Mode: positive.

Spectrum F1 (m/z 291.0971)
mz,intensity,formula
81.0697,4,
88.0391,4,C3H6NO2+
95.0853,6,
123.0803,6,
130.0649,100,C9H8N+
131.0685,5,
134.0445,18,C4H8NO4+
249.1093,5,
259.0934,10,
273.1208,5,
Annotation: [M+H]+ of C14H14N2O5. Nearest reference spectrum Indole-3-acetyl-L-aspartic acid, O=C(O)CC(NC(=O)Cc1c[nH]c2ccccc12)C(=O)O; the fit is partial, so an isomer is as likely. Compound class: Organic acids and derivatives / Carboxylic acids and derivatives. tR 2.6 min.

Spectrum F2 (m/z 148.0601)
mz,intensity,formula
60.0445,5,C2H6NO+ loss of C3H4O3
69.0334,5,C4H5O+ loss of CH5NO3
84.0443,100,C4H6NO+ loss of CH2O2 + H2O
84.0808,8,
85.0285,5,C4H5O2+ loss of CH5NO2
85.0475,5,
86.0600,10,C4H8NO+ loss of CH2O3
88.0392,6,C3H6NO2+ loss of C2H4O2
91.0540,8,
93.0699,9,
102.0548,35,C4H8NO2+ loss of CH2O2
103.0539,7,
105.0333,7,
106.0498,5,C3H8NO3+ loss of C2H2O
119.0494,6,
120.0443,6,
121.0283,8,
121.0646,8,
130.0498,50,C5H8NO3+ loss of H2O
130.0861,9,
131.0509,4,
148.0599,11,C5H10NO4+ (precursor)
Annotation: Ion formula C5H10NO4+; adduct and structure open. Class: Carboxylic acids and derivatives. tR 0.3 min.

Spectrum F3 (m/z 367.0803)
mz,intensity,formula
136.0754,14,
188.0702,6,
207.0643,9,
247.0750,9,C17H11O2+
249.0905,4,C17H13O2+
261.0534,5,C17H9O3+
275.0696,58,C18H11O3+ loss of C2H4O4
276.0733,6,
279.0644,35,C17H11O4+ loss of C3H4O3
289.0488,46,
290.0521,5,
293.0801,10,C18H13O4+ loss of C2H2O3
303.0643,36,C19H11O4+ loss of CH2O2 + H2O
304.0681,5,
305.0795,4,C19H13O4+ loss of CH2O3
307.0593,74,C18H11O5+ loss of C2H4O2
308.0626,7,
321.0744,16,C19H13O5+ loss of CH2O2
331.0597,8,C20H11O5+ loss of 2 H2O
349.0699,11,C20H13O6+ loss of H2O
349.1258,4,
367.0804,100,C20H15O7+ (precursor)
Annotation: Ion C20H15O7+, likely [M+H]+ of C20H14O7; structure open. tR 2.9 min.

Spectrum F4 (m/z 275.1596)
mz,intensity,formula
70.0651,50,C4H8N+
74.0600,19,C3H8NO+
86.0963,100,C5H12N+
97.0647,8,C6H9O+
100.0755,10,C5H10NO+
102.0548,16,C4H8NO2+
120.0653,67,C4H10NO3+
128.1068,100,C7H14NO+
130.0500,9,C5H8NO3+
151.0728,15,
156.1018,23,C8H14NO2+
163.0724,31,
181.0834,10,
187.0865,8,C11H11N2O+ loss of CH12O4
195.0988,10,
201.0911,7,
215.1384,14,C10H19N2O3+ loss of C2H4O2
225.1094,9,
229.0858,8,
233.0920,7,
257.0795,32,
257.1502,45,
Annotation: Ion C12H23N2O5+, likely [M+H]+ of C12H22N2O5; structure open. Class: Carboxylic acids and derivatives. tR 2.5 min.

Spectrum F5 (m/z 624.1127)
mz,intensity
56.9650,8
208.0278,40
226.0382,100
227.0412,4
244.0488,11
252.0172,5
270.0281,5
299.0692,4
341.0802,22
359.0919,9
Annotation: No confident match or formula. tR 1.3 min.

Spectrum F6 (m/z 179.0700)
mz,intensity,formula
95.0489,10,C6H7O+ loss of C4H4O2
105.0697,8,C8H9+ loss of C2H2O3
107.0489,16,
119.0488,4,C8H7O+ loss of C2H4O2
120.0442,6,
123.0437,100,C7H7O2+ loss of C3H4O
124.0472,5,
133.0645,32,C9H9O+ loss of CH2O2
151.0750,10,C9H11O2+ loss of CO
161.0593,12,C10H9O2+ loss of H2O
162.0907,4,
179.0681,7,C10H11O3+ (precursor)
Annotation: Level 3: related to the [M+H]+ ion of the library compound, O=C1CCc2ccc(O)cc2O1, with +CH2 (+14.0157 Da). So [M+H]+ of C10H10O3. The formula is firmer than the structure. tR 0.4 min.

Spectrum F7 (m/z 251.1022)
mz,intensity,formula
72.0443,18,C3H6NO+
114.0547,100,C5H8NO2+
174.0544,4,
207.0646,7,C11H11O4+ loss of CH4N2
218.0526,4,
232.0601,3,
Annotation: Ion C12H15N2O4+, likely [M+H]+ of C12H14N2O4; structure open. tR 3.0 min.
Structure candidates for C12H14N2O4 [M+H]+, most likely first: 3-acetamido-N-(1,3-benzodioxol-5-yl)propanamide, CC(=O)NCCC(=O)Nc1ccc2c(c1)OCO2 (0.13); other (0.87)

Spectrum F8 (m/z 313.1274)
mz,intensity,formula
69.0698,8,C5H9+
73.0647,6,C4H9O+
95.0853,5,C7H11+
120.0805,19,
130.0497,7,
155.0700,9,C8H11O3+
165.0543,100,C9H9O3+
166.0577,15,
189.0907,6,C12H13O2+
203.1061,4,
217.0854,7,C13H13O3+ loss of C2H8O4
221.1167,7,C13H17O3+ loss of C2H4O4
231.1013,5,C14H15O3+ loss of CH6O4
235.0959,8,C13H15O4+ loss of C2H6O3
249.1121,10,C14H17O4+ loss of CH2O2 + H2O
263.0909,9,C14H15O5+ loss of CH6O2
264.0861,5,
267.1223,18,C14H19O5+ loss of CH2O2
277.1066,10,C15H17O5+ loss of 2 H2O
281.1014,6,C14H17O6+ loss of CH4O
295.1169,36,C15H19O6+ loss of H2O
313.1276,34,C15H21O7+ (precursor)
Annotation: Formula C15H20O7 ([M+H]+), rings plus double bonds: 6. No structure assigned. tR 3.3 min.

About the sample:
Organism: Alternaria
Instrument: Q Exactive
Time: 3 weeks
Material: fungal culture extract
Extract: ethyl acetate
Method: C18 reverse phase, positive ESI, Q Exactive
Title: Chemical and Genetic Fungal Diversity
MassIVE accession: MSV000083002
